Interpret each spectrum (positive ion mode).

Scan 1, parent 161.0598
(79.0544,51) C6H7+ (C4H2O2 lost)
(91.0543,12) C7H7+ (C3H2O2 lost)
(95.0492,12) C6H7O+ (C4H2O lost)
(103.0543,31) C8H7+ (C2H2O2 lost)
(105.0700,201) C8H9+ (C2O2 lost)
(115.0543,18) C9H7+ (CH2O2 lost)
(117.0699,17) C9H9+ (CO2 lost)
(119.0856,27)
(133.0649,171) C9H9O+ (CO lost)
(133.1011,22)
(143.0856,10)
(161.0598,1000) C10H9O2+ precursor
Call: Ion formula C10H9O2+; adduct and structure open. (p = 1.00). Elutes at 6.2 min.

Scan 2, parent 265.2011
(83.0857,192) C6H11+
(85.0649,73) C5H9O+
(87.0441,84) C4H7O2+
(89.0598,1000) C4H9O2+
(101.0961,549) C6H13O+
(103.0753,99) C5H11O2+
(117.0910,62) C6H13O2+
(133.0859,121) C6H13O3+
(145.1223,176) C8H17O2+
(159.1168,57)
(187.1119,55)
(189.1485,131) C10H21O3+ (C3H8O2 lost)
(191.0702,146)
(201.1274,49)
(205.0857,65)
(205.1219,62)
(219.1015,54)
(219.1377,68)
(229.1226,72)
(247.0959,54)
(247.1327,167)
(265.1985,100) C13H29O5+ precursor
Call: Likely formula C13H28O5 ([M+H]+, ion C13H29O5+). Class: Organooxygen compounds. (p = 0.98). Elutes at 6.2 min.

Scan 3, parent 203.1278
(79.0544,93) C6H7+
(81.0700,331) C6H9+
(83.0492,82) C5H7O+
(93.0699,259) C7H9+
(95.0855,159) C7H11+
(97.0648,177) C6H9O+
(97.1012,243) C7H13+
(107.0855,70) C8H11+ (C2H8O4 lost)
(111.1168,137) C8H15+ (C2H4O4 lost)
(121.1011,789) C9H13+ (CH6O4 lost)
(131.0855,73) C10H11+ (H8O4 lost)
(139.1117,1000) C9H15O+ (CH2O2 + H2O lost)
(149.0960,96) C10H13O+ (3 H2O lost)
(174.0906,87)
(185.1173,65)
(203.1278,444) C10H19O4+ precursor
Call: C10H18O4, [M+H]+: Sebacic acid or an isomer (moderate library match). O=C(O)CCCCCCCCC(=O)O. Compound class: Lipids and lipid-like molecules / Fatty Acyls. Elutes at 6.2 min.

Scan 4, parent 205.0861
(91.0542,52) C7H7+
(105.0700,70) C8H9+
(107.0492,77) C7H7O+ (C5H6O2 lost)
(117.0699,104) C9H9+ (C3H4O3 lost)
(119.0856,61) C9H11+ (C3H2O3 lost)
(121.0648,55) C8H9O+ (C4H4O2 lost)
(131.0856,141) C10H11+ (C2H2O3 lost)
(135.0807,51) C9H11O+ (C3H2O2 lost)
(145.0649,362) C10H9O+ (C2H4O2 lost)
(145.1013,107)
(149.0599,125) C9H9O2+ (C3H4O lost)
(159.0806,293) C11H11O+ (CH2O2 lost)
(159.1169,133)
(161.0961,57) C11H13O+ (CO2 lost)
(163.0754,98) C10H11O2+ (C2H2O lost)
(163.1117,70)
(177.0911,210) C11H13O2+ (CO lost)
(177.1266,60)
(187.0394,57)
(187.0753,181) C12H11O2+ (H2O lost)
(187.1115,133)
(205.0858,1000) C12H13O3+ precursor
Call: Ion formula C12H13O3+; adduct and structure open. (p = 1.00). Elutes at 6.2 min.

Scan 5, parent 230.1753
(114.0914,1000) C6H12NO+
(212.1645,127) C12H22NO2+ (H2O lost)
(230.1730,108) C12H24NO3+ precursor
Call: Likely formula C12H23NO3 ([M+H]+, ion C12H24NO3+). (p = 0.95). Elutes at 6.2 min.
Possible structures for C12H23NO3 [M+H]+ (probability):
  0.21 6-(hexanoylamino)hexanoic acid, CCCCCC(=O)NCCCCCC(=O)O
  0.06 6-(4-methylpentanoylamino)hexanoic acid, CC(C)CCC(=O)NCCCCCC(=O)O
  0.05 6-(2,3-dimethylbutanoylamino)hexanoic acid, CC(C)C(C)C(=O)NCCCCCC(=O)O
  0.68 something else

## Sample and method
Source given for the study: environmental samples
Instrument: Q Exactive
Study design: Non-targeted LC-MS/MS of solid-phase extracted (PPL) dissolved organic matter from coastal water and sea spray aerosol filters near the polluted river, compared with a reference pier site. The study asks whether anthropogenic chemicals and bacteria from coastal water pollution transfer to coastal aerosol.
Material: aerosol filter extract
Dataset: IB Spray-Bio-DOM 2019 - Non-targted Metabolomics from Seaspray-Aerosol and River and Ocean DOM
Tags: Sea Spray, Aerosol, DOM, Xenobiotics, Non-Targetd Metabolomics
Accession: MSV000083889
